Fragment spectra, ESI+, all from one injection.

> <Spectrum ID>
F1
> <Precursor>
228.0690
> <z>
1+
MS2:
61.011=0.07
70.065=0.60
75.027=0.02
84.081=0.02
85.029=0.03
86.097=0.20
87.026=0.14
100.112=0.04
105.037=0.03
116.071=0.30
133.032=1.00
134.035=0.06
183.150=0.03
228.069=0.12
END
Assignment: Tentative composition C10H14NO3S+. This ion alone may not settle the call. Retention 0.7 min.
Peak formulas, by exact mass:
- m/z 228.069 C10H14NO3S+ precursor
- m/z 133.032 C5H9O2S+ (loss of C5H5NO)
- m/z 116.071 C5H10NO2+ (loss of C5H4OS)
- m/z 87.026 C4H7S+ (loss of C6H7NO3)
- m/z 70.065 C4H8N+ (loss of C6H6O3S)
- m/z 61.011 C2H5S+ (loss of C8H9NO3)

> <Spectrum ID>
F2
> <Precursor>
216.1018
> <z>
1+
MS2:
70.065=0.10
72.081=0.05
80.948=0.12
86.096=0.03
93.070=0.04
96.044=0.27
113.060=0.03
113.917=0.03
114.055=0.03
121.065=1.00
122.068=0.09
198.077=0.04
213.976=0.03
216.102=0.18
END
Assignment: Ion formula C13H14NO2+; adduct and structure open. Retention 0.8 min.
Peak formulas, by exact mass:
- m/z 216.102 C13H14NO2+ precursor
- m/z 121.065 C8H9O+ (loss of C5H5NO)
- m/z 96.044 C5H6NO+ (loss of C8H8O)
- m/z 70.065 C4H8N+ (loss of C9H6O2)

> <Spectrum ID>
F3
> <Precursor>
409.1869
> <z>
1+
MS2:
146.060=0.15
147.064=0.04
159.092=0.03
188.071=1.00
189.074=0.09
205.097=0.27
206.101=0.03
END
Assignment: Ion formula C22H25N4O4+; adduct and structure open. Retention 1.0 min.
Peak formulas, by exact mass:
- m/z 205.097 C11H13N2O2+
- m/z 188.071 C11H10NO2+
- m/z 146.060 C9H8NO+
Possible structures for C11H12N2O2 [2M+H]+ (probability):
- Tryptophan, NC(Cc1c[nH]c2ccccc12)C(=O)O, p=30%
- other, p=70%

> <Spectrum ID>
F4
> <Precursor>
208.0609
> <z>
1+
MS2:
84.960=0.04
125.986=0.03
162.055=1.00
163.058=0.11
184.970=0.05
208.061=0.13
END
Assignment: C10H10NO4+; most likely C10H9NO4 as [M+H]+. No structure assigned. Retention 1.8 min.
Peak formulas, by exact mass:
- m/z 208.061 C10H10NO4+ precursor
- m/z 162.055 C9H8NO2+ (loss of CH2O2)

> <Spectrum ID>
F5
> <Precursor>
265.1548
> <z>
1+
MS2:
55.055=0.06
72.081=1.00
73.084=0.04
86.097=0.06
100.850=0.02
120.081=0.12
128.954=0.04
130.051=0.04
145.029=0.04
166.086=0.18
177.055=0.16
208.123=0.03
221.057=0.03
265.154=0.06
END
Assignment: [M+H]+, C14H20N2O3, CC(C)C(N)C(=O)NC(Cc1ccccc1)C(=O)O, Valylphenylalanine [level 2] No standard was run, so an isomer is possible. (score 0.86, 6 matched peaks). Retention 2.0 min.
Peak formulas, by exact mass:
- m/z 265.154 C14H21N2O3+ precursor
- m/z 166.086 C9H12NO2+ (loss of C5H9NO)
- m/z 120.081 C8H10N+ phenylalanine immonium
- m/z 86.097 C5H12N+ (loss of C9H9NO3)
- m/z 72.081 C4H10N+ valine immonium
- m/z 55.055 C4H7+

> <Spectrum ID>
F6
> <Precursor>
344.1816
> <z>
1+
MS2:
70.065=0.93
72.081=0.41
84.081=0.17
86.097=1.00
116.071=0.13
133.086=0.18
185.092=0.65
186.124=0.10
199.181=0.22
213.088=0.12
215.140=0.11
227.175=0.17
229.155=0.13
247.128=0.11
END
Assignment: C15H26N3O6+; most likely C15H25N3O6 as [M+H]+. No structure assigned. Retention 2.0 min.
Peak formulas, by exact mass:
- m/z 247.128 C10H19N2O5+ (loss of C5H7NO)
- m/z 229.155 C11H21N2O3+ (loss of C4H5NO3)
- m/z 227.175 C12H23N2O2+ (loss of C3H3NO4)
- m/z 215.140 C10H19N2O3+ (loss of C5H7NO3)
- m/z 213.088 C9H13N2O4+ (loss of C6H13NO2)
- m/z 199.181 C11H23N2O+ (loss of C4H3NO5)
- m/z 186.124 C8H16N3O2+ (loss of C7H10O4)
- m/z 185.092 C8H13N2O3+ (loss of C7H13NO3)
- m/z 133.086 C6H13O3+
- m/z 116.071 C5H10NO2+
- m/z 86.097 C5H12N+
- m/z 84.081 C5H10N+
- m/z 72.081 C4H10N+
- m/z 70.065 C4H8N+

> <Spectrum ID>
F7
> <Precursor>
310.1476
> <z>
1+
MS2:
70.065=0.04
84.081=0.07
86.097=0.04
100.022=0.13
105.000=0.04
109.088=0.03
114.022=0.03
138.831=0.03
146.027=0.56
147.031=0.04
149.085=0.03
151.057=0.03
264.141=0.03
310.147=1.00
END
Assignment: C16H24NO3S+ fits the precursor and fragments; [M+H]+ of C16H23NO3S. Structure not assigned. Retention 2.0 min.
Peak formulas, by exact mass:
- m/z 310.147 C16H24NO3S+ precursor
- m/z 146.027 C5H8NO2S+ (loss of C11H16O)
- m/z 105.000 C3H5O2S+
- m/z 100.022 C4H6NS+
- m/z 86.097 C5H12N+
- m/z 84.081 C5H10N+
- m/z 70.065 C4H8N+

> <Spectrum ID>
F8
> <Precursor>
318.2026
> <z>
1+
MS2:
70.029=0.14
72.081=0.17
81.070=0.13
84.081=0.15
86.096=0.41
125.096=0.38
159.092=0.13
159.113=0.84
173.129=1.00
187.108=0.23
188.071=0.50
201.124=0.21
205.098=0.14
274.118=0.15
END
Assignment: C14H28N3O5+; most likely C14H27N3O5 as [M+H]+. No structure assigned. Retention 2.1 min.
Peak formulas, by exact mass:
- m/z 205.098 C11H13N2O2+ (loss of C3H15NO3)
- m/z 201.124 C9H17N2O3+ (loss of C5H11NO2)
- m/z 187.108 C8H15N2O3+ (loss of C6H13NO2)
- m/z 173.129 C8H17N2O2+ (loss of C6H11NO3)
- m/z 159.113 C7H15N2O2+ (loss of C7H13NO3)
- m/z 159.092 C10H11N2+ (loss of C4H17NO5)
- m/z 125.096 C8H13O+ (loss of C6H15N3O4)
- m/z 86.096 C5H12N+
- m/z 84.081 C5H10N+
- m/z 81.070 C6H9+
- m/z 72.081 C4H10N+
- m/z 70.029 C3H4NO+
Possible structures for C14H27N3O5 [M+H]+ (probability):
- Ser-Val-Ile, CCC(C)C(NC(=O)C(NC(=O)C(N)CO)C(C)C)C(=O)O, p=10%
- Ser-Leu-Val, CC(C)CC(NC(=O)C(N)CO)C(=O)NC(C(=O)O)C(C)C, p=6%
- Ser-Val-Leu, CC(C)CC(NC(=O)C(NC(=O)C(N)CO)C(C)C)C(=O)O, p=6%
- other, p=78%

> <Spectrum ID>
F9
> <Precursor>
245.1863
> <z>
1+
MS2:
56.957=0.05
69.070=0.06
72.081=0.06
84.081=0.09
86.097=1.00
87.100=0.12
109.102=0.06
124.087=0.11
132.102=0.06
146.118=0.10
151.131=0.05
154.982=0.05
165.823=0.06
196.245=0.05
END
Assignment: Formula C12H24N2O3, ion [M+H]+. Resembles H-Leu-Ile-OH (CCC(C)C(NC(=O)C(N)CC(C)C)C(=O)O) but not peak for peak; possibly an isomer. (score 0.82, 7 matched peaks). Retention 2.2 min.
Peak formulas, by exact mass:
- m/z 146.118 C7H16NO2+ (loss of C5H9NO)
- m/z 132.102 C6H14NO2+ (loss of C6H11NO)
- m/z 86.097 C5H12N+ (loss of C7H13NO3)
- m/z 84.081 C5H10N+ (loss of C7H15NO3)
- m/z 72.081 C4H10N+ (loss of C8H15NO3)
- m/z 69.070 C5H9+ (loss of C7H16N2O3)

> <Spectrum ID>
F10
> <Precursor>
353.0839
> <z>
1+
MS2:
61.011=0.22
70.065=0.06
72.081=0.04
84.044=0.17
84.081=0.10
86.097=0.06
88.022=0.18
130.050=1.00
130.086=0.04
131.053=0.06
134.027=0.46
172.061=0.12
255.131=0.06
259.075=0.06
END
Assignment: C12H21N2O6S2+; most likely C12H20N2O6S2 as [M+H]+. No structure assigned. Retention 2.2 min.
Peak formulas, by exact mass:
- m/z 259.075 C10H15N2O4S+ (loss of C2H6O2S)
- m/z 172.061 C7H10NO4+ (loss of C5H11NO2S2)
- m/z 134.027 C4H8NO2S+
- m/z 130.050 C5H8NO3+
- m/z 88.022 C3H6NS+
- m/z 86.097 C5H12N+
- m/z 84.081 C5H10N+
- m/z 84.044 C4H6NO+
- m/z 70.065 C4H8N+
- m/z 61.011 C2H5S+
Possible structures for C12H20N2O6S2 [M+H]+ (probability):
- CSCSCC(NC(=O)CCC(NC(C)=O)C(=O)O)C(=O)O (in silico), p=17%
- other, p=83%

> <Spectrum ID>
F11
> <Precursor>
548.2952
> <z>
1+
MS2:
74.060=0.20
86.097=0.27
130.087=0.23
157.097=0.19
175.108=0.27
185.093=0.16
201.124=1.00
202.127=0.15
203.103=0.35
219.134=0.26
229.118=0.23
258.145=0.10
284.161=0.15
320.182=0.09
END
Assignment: C23H42N5O10+; most likely C23H41N5O10 as [M+H]+. No structure assigned. Retention 2.3 min.
Peak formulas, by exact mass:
- m/z 320.182 C13H26N3O6+
- m/z 284.161 C13H22N3O4+
- m/z 258.145 C11H20N3O4+
- m/z 229.118 C10H17N2O4+
- m/z 219.134 C9H19N2O4+
- m/z 203.103 C8H15N2O4+
- m/z 201.124 C9H17N2O3+
- m/z 185.093 C8H13N2O3+
- m/z 175.108 C7H15N2O3+
- m/z 157.097 C7H13N2O2+
- m/z 130.087 C6H12NO2+
- m/z 86.097 C5H12N+
- m/z 74.060 C3H8NO+

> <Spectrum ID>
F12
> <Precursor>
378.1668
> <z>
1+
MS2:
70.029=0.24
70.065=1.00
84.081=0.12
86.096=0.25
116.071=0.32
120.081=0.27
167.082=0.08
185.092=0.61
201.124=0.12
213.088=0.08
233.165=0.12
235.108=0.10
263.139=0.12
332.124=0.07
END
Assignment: C18H24N3O6+; most likely C18H23N3O6 as [M+H]+. No structure assigned. Retention 2.4 min.
Peak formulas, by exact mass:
- m/z 332.124 C16H18N3O5+ (loss of C2H6O)
- m/z 263.139 C14H19N2O3+ (loss of C4H5NO3)
- m/z 235.108 C12H15N2O3+ (loss of C6H9NO3)
- m/z 233.165 C14H21N2O+ (loss of C4H3NO5)
- m/z 201.124 C9H17N2O3+ (loss of C9H7NO3)
- m/z 185.092 C8H13N2O3+ (loss of C10H11NO3)
- m/z 167.082 C8H11N2O2+
- m/z 120.081 C8H10N+
- m/z 116.071 C5H10NO2+
- m/z 86.096 C5H12N+
- m/z 84.081 C5H10N+
- m/z 70.065 C4H8N+
- m/z 70.029 C3H4NO+
Possible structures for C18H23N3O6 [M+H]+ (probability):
- Asp-Phe-Pro, NC(CC(=O)O)C(=O)NC(Cc1ccccc1)C(=O)N1CCCC1C(=O)O, p=19%
- other, p=81%

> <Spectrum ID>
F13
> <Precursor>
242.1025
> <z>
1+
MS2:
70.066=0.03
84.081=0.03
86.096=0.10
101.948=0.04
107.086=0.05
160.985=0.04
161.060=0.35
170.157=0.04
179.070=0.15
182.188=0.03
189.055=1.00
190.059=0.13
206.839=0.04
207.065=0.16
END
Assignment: Ion formula C11H16NO5+; adduct and structure open. Retention 2.4 min.
Peak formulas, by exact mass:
- m/z 207.065 C11H11O4+ (loss of H2O + NH3)
- m/z 189.055 C11H9O3+ (loss of 2 H2O + NH3)
- m/z 179.070 C10H11O3+ (loss of CH5NO2)
- m/z 161.060 C10H9O2+ (loss of CH7NO3)
- m/z 107.086 C8H11+ (loss of C3H5NO5)

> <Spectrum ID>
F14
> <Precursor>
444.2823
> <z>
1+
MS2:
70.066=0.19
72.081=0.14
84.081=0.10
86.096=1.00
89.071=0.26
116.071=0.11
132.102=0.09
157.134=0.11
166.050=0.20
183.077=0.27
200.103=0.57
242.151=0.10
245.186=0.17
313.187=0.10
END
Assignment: C20H38N5O6+; most likely C20H37N5O6 as [M+H]+. No structure assigned. Retention 2.5 min.
Peak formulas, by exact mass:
- m/z 313.187 C14H25N4O4+ (loss of C6H13NO2)
- m/z 245.186 C12H25N2O3+ (loss of C8H13N3O3)
- m/z 242.151 C11H20N3O3+
- m/z 200.103 C8H14N3O3+
- m/z 183.077 C8H11N2O3+
- m/z 166.050 C8H8NO3+
- m/z 157.134 C8H17N2O+
- m/z 132.102 C6H14NO2+
- m/z 116.071 C5H10NO2+
- m/z 89.071 C3H9N2O+
- m/z 86.096 C5H12N+
- m/z 84.081 C5H10N+
- m/z 72.081 C4H10N+
- m/z 70.066 C4H8N+

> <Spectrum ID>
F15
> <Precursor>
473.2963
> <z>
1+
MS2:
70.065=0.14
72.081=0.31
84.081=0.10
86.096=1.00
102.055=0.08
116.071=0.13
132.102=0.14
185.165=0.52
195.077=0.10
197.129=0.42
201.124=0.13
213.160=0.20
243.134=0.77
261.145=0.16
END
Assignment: C22H41N4O7+; most likely C22H40N4O7 as [M+H]+. No structure assigned. Retention 2.7 min.
Peak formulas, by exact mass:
- m/z 261.145 C11H21N2O5+
- m/z 243.134 C11H19N2O4+
- m/z 213.160 C11H21N2O2+
- m/z 201.124 C9H17N2O3+
- m/z 197.129 C10H17N2O2+
- m/z 195.077 C9H11N2O3+
- m/z 185.165 C10H21N2O+
- m/z 132.102 C6H14NO2+
- m/z 116.071 C5H10NO2+
- m/z 102.055 C4H8NO2+
- m/z 86.096 C5H12N+
- m/z 84.081 C5H10N+
- m/z 72.081 C4H10N+
- m/z 70.065 C4H8N+

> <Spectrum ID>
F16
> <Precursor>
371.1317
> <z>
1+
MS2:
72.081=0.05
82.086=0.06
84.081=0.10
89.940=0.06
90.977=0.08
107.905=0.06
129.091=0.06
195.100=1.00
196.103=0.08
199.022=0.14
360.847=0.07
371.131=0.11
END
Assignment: C15H24NaO9+; most likely C15H24O9 as [M+Na]+. No structure assigned. Retention 2.7 min.
Peak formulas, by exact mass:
- m/z 371.131 C15H24NaO9+ precursor
- m/z 199.022 C6H8NaO6+ (loss of C9H16O3)
- m/z 195.100 C9H16NaO3+ (loss of C6H8O6)
- m/z 129.091 C7H13O2+
Possible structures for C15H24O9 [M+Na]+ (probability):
- O=C(O)C1OC(OCC2COC3(CCCCC3)O2)C(O)C(O)C1O, p=11%
- other, p=89%

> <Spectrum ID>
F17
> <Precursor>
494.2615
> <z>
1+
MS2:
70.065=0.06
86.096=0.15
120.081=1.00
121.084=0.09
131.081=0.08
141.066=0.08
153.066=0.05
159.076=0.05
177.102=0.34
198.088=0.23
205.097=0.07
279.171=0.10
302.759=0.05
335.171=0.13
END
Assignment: C23H36N5O7+; most likely C23H35N5O7 as [M+H]+. No structure assigned. Retention 2.8 min.
Peak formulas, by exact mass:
- m/z 335.171 C16H23N4O4+ (loss of C7H13NO3)
- m/z 279.171 C15H23N2O3+
- m/z 205.097 C11H13N2O2+
- m/z 198.088 C8H12N3O3+
- m/z 177.102 C10H13N2O+
- m/z 159.076 C6H11N2O3+
- m/z 153.066 C7H9N2O2+
- m/z 141.066 C6H9N2O2+
- m/z 131.081 C5H11N2O2+
- m/z 120.081 C8H10N+
- m/z 86.096 C5H12N+
- m/z 70.065 C4H8N+

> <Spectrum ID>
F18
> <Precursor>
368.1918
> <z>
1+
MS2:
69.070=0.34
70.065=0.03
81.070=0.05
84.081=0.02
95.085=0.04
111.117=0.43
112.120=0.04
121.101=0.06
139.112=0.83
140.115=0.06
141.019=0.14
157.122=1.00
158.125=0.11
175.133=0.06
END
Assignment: C15H30NO9+; most likely C15H26O9 as [M+NH4]+. No structure assigned. Retention 2.8 min.
Peak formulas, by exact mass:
- m/z 175.133 C9H19O3+ (loss of C6H11NO6)
- m/z 157.122 C9H17O2+
- m/z 141.019 C6H5O4+
- m/z 139.112 C9H15O+
- m/z 121.101 C9H13+
- m/z 111.117 C8H15+
- m/z 95.085 C7H11+
- m/z 81.070 C6H9+
- m/z 69.070 C5H9+

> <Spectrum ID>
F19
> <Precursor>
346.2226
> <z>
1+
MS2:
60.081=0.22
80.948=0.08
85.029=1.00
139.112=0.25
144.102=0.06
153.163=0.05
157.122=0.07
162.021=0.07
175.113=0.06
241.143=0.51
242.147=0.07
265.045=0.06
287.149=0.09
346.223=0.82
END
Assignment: Lipid: CAR 10:1;O2 (C17H31NO6, [M+H]+). Only the carbons, unsaturation and extra oxygens of the chain are known. Retention 2.9 min.
Peak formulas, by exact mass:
- m/z 346.223 C17H32NO6+ precursor
- m/z 287.149 C14H23O6+ (loss of C3H9N)
- m/z 241.143 C13H21O4+ (loss of C4H11NO2)
- m/z 175.113 C12H15O+ (loss of C5H17NO5)
- m/z 157.122 C9H17O2+ (loss of C8H15NO4)
- m/z 153.163 C11H21+ (loss of C6H11NO6)
- m/z 144.102 C7H14NO2+
- m/z 139.112 C9H15O+
- m/z 85.029 C4H5O2+
- m/z 60.081 C3H10N+

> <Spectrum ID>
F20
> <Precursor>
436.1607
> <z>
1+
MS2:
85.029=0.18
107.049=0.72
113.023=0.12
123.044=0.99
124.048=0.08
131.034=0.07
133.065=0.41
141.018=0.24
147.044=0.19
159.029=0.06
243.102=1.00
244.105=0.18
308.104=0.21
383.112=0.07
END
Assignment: C21H26NO9+; most likely C21H22O9 as [M+NH4]+. No structure assigned. Likely class: Isoflavonoids. Retention 3.1 min.
Peak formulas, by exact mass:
- m/z 383.112 C21H19O7+ (loss of 2 H2O + NH3)
- m/z 308.104 C19H16O4+•
- m/z 243.102 C15H15O3+ (loss of C6H11NO6)
- m/z 159.029 C6H7O5+
- m/z 147.044 C9H7O2+
- m/z 141.018 C6H5O4+
- m/z 133.065 C9H9O+
- m/z 131.034 C5H7O4+
- m/z 123.044 C7H7O2+
- m/z 113.023 C5H5O3+
- m/z 107.049 C7H7O+
- m/z 85.029 C4H5O2+
Possible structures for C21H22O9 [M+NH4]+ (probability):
- Equol 7-O-glucuronide, O=C(O)C1OC(Oc2ccc3c(c2)OCC(c2ccc(O)cc2)C3)C(O)C(O)C1O, p=27%
- Equol 4'-O-glucuronide, O=C(O)C1OC(Oc2ccc(C3COc4cc(O)ccc4C3)cc2)C(O)C(O)C1O, p=9%
- other, p=64%

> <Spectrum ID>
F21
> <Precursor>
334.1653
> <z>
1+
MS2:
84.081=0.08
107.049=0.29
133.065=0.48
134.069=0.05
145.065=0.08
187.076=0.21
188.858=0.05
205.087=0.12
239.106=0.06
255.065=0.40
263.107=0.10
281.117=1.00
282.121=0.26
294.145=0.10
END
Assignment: C18H24NO5+; most likely C18H20O5 as [M+NH4]+. No structure assigned. Retention 3.1 min.
Peak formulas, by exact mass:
- m/z 281.117 C18H17O3+ (loss of 2 H2O + NH3)
- m/z 263.107 C18H15O2+ (loss of H9NO3)
- m/z 239.106 C16H15O2+ (loss of C2H9NO3)
- m/z 205.087 C12H13O3+ (loss of C6H11NO2)
- m/z 187.076 C12H11O2+ (loss of C6H13NO3)
- m/z 145.065 C10H9O+ (loss of C8H15NO4)
- m/z 133.065 C9H9O+
- m/z 107.049 C7H7O+

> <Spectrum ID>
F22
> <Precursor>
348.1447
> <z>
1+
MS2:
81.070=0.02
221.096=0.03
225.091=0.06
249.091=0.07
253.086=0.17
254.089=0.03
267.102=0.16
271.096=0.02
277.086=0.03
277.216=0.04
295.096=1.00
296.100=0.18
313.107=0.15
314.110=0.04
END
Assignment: C18H22NO6+; most likely C18H18O6 as [M+NH4]+. No structure assigned. Retention 3.1 min.
Peak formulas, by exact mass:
- m/z 313.107 C18H17O5+ (loss of H2O + NH3)
- m/z 295.096 C18H15O4+ (loss of 2 H2O + NH3)
- m/z 267.102 C17H15O3+ (loss of CH7NO3)
- m/z 253.086 C16H13O3+ (loss of C2H9NO3)
- m/z 249.091 C17H13O2+ (loss of CH9NO4)
- m/z 225.091 C15H13O2+ (loss of C3H9NO4)
Possible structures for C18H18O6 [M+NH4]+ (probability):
- O=C(O)CCc1ccc(Oc2cc(CCC(=O)O)ccc2O)cc1, p=9%
- O=C(O)CCc1ccc(O)c(-c2cc(CCC(=O)O)ccc2O)c1, p=8%
- O=C(O)CC(c1cccc(O)c1)C(CC(=O)O)c1cccc(O)c1 (in silico), p=3%
- other, p=80%

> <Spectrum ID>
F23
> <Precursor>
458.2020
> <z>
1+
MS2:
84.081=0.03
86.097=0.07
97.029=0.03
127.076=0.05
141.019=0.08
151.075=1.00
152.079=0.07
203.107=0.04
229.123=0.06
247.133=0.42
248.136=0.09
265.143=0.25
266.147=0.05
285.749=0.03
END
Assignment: C21H32NO10+; most likely C21H28O10 as [M+NH4]+. No structure assigned. Likely class: Organooxygen compounds. Retention 3.2 min.
Peak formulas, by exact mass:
- m/z 265.143 C15H21O4+ (loss of C6H11NO6)
- m/z 247.133 C15H19O3+
- m/z 229.123 C15H17O2+
- m/z 151.075 C9H11O2+
- m/z 141.019 C6H5O4+
- m/z 127.076 C7H11O2+
Possible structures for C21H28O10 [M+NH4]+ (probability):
- gamma-CEHC glucuronide, Cc1c(OC2OC(C(=O)O)C(O)C(O)C2O)cc2c(c1C)OC(C)(CCC(=O)O)CC2, p=45%
- other, p=55%

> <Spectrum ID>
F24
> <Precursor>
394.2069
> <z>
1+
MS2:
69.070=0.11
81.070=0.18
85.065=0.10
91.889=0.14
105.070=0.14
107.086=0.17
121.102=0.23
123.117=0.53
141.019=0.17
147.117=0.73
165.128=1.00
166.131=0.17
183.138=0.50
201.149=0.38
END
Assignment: C17H32NO9+; most likely C17H28O9 as [M+NH4]+. No structure assigned. Retention 3.2 min.
Peak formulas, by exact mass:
- m/z 201.149 C11H21O3+ (loss of C6H11NO6)
- m/z 183.138 C11H19O2+
- m/z 165.128 C11H17O+
- m/z 147.117 C11H15+
- m/z 141.019 C6H5O4+
- m/z 123.117 C9H15+
- m/z 121.102 C9H13+
- m/z 107.086 C8H11+
- m/z 105.070 C8H9+
- m/z 85.065 C5H9O+
- m/z 81.070 C6H9+
- m/z 69.070 C5H9+

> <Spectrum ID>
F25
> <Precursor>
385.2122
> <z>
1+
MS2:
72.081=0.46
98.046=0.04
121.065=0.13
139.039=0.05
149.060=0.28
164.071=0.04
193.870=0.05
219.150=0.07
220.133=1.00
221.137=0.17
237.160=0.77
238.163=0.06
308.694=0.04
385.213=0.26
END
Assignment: Ion formula C22H29N2O4+; adduct and structure open. Retention 3.2 min.
Peak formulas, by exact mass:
- m/z 385.213 C22H29N2O4+ precursor
- m/z 237.160 C13H21N2O2+ (loss of C9H8O2)
- m/z 220.133 C13H18NO2+ (loss of C9H11NO2)
- m/z 219.150 C13H19N2O+ (loss of C9H10O3)
- m/z 149.060 C9H9O2+
- m/z 139.039 C7H7O3+
- m/z 121.065 C8H9O+
- m/z 72.081 C4H10N+

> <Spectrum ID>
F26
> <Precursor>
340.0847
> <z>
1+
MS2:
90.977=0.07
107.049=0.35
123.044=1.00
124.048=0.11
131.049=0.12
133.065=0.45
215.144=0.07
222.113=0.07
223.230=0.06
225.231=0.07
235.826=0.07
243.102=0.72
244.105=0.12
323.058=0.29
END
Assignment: C15H18NO6S+; most likely C15H14O6S as [M+NH4]+. No structure assigned. Retention 3.2 min.
Peak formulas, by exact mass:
- m/z 323.058 C15H15O6S+ (loss of NH3)
- m/z 243.102 C15H15O3+ (loss of H3NO3S)
- m/z 222.113 C12H16NO3+ (loss of C3H2O3S)
- m/z 133.065 C9H9O+
- m/z 131.049 C9H7O+
- m/z 123.044 C7H7O2+
- m/z 107.049 C7H7O+
Possible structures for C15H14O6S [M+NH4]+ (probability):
- O=S(=O)(O)Oc1ccc(C2COc3cc(O)ccc3C2)cc1, p=24%
- O=S(=O)(O)Oc1cccc(C2COc3cc(O)ccc3C2)c1 (in silico), p=3%
- O=S(=O)(O)Oc1ccc2c(c1)OCC(c1ccc(O)cc1)C2 (in silico), p=3%
- other, p=70%

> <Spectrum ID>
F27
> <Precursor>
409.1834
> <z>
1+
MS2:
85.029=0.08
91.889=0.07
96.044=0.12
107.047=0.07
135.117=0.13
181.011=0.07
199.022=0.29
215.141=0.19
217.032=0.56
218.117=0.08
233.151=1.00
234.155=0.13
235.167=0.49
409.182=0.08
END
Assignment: C19H30NaO8+; most likely C19H30O8 as [M+Na]+. No structure assigned. Retention 3.3 min.
Peak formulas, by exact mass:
- m/z 409.182 C19H30NaO8+ precursor
- m/z 235.167 C13H24NaO2+ (loss of C6H6O6)
- m/z 233.151 C13H22NaO2+ (loss of C6H8O6)
- m/z 217.032 C6H10NaO7+ (loss of C13H20O)
- m/z 215.141 C13H20NaO+ (loss of C6H10O7)
- m/z 199.022 C6H8NaO6+
- m/z 181.011 C6H6NaO5+
- m/z 135.117 C10H15+
- m/z 107.047 C5H8NaO+
- m/z 85.029 C4H5O2+

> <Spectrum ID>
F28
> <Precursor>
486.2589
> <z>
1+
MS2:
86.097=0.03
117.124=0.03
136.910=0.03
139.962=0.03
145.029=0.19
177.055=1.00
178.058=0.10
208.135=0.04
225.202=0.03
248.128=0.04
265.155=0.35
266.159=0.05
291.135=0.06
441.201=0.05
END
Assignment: Unknown. Retention 3.4 min.

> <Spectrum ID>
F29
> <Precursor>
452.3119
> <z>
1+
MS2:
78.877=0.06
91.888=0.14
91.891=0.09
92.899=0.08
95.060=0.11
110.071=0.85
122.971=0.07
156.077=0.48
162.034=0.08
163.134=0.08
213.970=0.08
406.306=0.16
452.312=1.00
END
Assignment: C24H42N3O5+; most likely C24H41N3O5 as [M+H]+. No structure assigned. Retention 3.5 min.
Peak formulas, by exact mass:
- m/z 452.312 C24H42N3O5+ precursor
- m/z 406.306 C23H40N3O3+ (loss of CH2O2)
- m/z 163.134 C8H19O3+
- m/z 156.077 C6H10N3O2+
- m/z 110.071 C5H8N3+
- m/z 95.060 C5H7N2+
Possible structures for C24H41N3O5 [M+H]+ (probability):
- O=C(O)CCCCCCCCCCCCCCCCC(=O)NC(Cc1cnc[nH]1)C(=O)O (in silico), p=13%
- O=C(CCCCCCCC1OC1CCCCCCCCO)NC(Cc1cnc[nH]1)C(=O)O (in silico), p=6%
- other, p=81%

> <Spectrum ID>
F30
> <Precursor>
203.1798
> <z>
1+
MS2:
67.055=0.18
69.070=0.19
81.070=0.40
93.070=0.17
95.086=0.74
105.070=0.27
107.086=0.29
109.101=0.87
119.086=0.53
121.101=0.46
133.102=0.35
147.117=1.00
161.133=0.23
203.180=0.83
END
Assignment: Ion formula C15H23+; adduct and structure open. Retention 3.5 min.
Peak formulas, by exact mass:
- m/z 203.180 C15H23+ precursor
- m/z 161.133 C12H17+ (loss of C3H6)
- m/z 147.117 C11H15+ (loss of C4H8)
- m/z 133.102 C10H13+ (loss of C5H10)
- m/z 121.101 C9H13+ (loss of C6H10)
- m/z 119.086 C9H11+ (loss of C6H12)
- m/z 109.101 C8H13+ (loss of C7H10)
- m/z 107.086 C8H11+ (loss of C7H12)
- m/z 105.070 C8H9+ (loss of C7H14)
- m/z 95.086 C7H11+ (loss of C8H12)
- m/z 93.070 C7H9+ (loss of C8H14)
- m/z 81.070 C6H9+ (loss of C9H14)
- m/z 69.070 C5H9+ (loss of C10H14)
- m/z 67.055 C5H7+ (loss of C10H16)

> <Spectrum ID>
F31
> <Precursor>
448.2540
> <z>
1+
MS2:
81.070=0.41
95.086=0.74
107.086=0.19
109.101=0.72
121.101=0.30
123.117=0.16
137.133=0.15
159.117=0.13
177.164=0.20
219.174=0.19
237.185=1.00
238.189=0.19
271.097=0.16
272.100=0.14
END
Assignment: C21H38NO9+; most likely C21H34O9 as [M+NH4]+. No structure assigned. Retention 3.8 min.
Peak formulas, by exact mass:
- m/z 237.185 C15H25O2+
- m/z 219.174 C15H23O+
- m/z 177.164 C13H21+
- m/z 159.117 C12H15+
- m/z 137.133 C10H17+
- m/z 123.117 C9H15+
- m/z 121.101 C9H13+
- m/z 109.101 C8H13+
- m/z 107.086 C8H11+
- m/z 95.086 C7H11+
- m/z 81.070 C6H9+

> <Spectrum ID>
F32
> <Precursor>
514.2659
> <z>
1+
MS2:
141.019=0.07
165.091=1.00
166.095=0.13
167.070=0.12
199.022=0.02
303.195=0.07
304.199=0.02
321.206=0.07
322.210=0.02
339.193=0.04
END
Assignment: C25H40NO10+; most likely C25H36O10 as [M+NH4]+. No structure assigned. Retention 3.9 min.
Peak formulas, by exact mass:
- m/z 321.206 C19H29O4+ (loss of C6H11NO6)
- m/z 303.195 C19H27O3+
- m/z 167.070 C9H11O3+
- m/z 165.091 C10H13O2+
- m/z 141.019 C6H5O4+
Possible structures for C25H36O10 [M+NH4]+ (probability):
- alpha-CMBHC glucuronide, Cc1c(C)c2c(c(C)c1OC1OC(C(=O)O)C(O)C(O)C1O)CCC(C)(CCCC(C)C(=O)O)O2, p=16%
- other, p=84%

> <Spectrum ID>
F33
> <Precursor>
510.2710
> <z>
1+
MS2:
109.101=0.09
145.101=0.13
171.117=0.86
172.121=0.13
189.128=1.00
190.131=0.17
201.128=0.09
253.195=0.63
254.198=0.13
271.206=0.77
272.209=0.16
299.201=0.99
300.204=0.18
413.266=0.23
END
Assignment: C26H40NO9+; most likely C26H36O9 as [M+NH4]+. No structure assigned. Retention 3.9 min.
Peak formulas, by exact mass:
- m/z 299.201 C20H27O2+
- m/z 271.206 C19H27O+
- m/z 253.195 C19H25+
- m/z 201.128 C14H17O+
- m/z 189.128 C13H17O+
- m/z 171.117 C13H15+
- m/z 145.101 C11H13+
- m/z 109.101 C8H13+

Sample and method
Source: Mus musculus
MS platform: Q Exactive
Preparation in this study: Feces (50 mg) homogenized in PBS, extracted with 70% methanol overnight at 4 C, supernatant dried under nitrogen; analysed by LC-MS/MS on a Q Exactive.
Material: feces
Title: Mono-Colonized GF Reporter Mice
MassIVE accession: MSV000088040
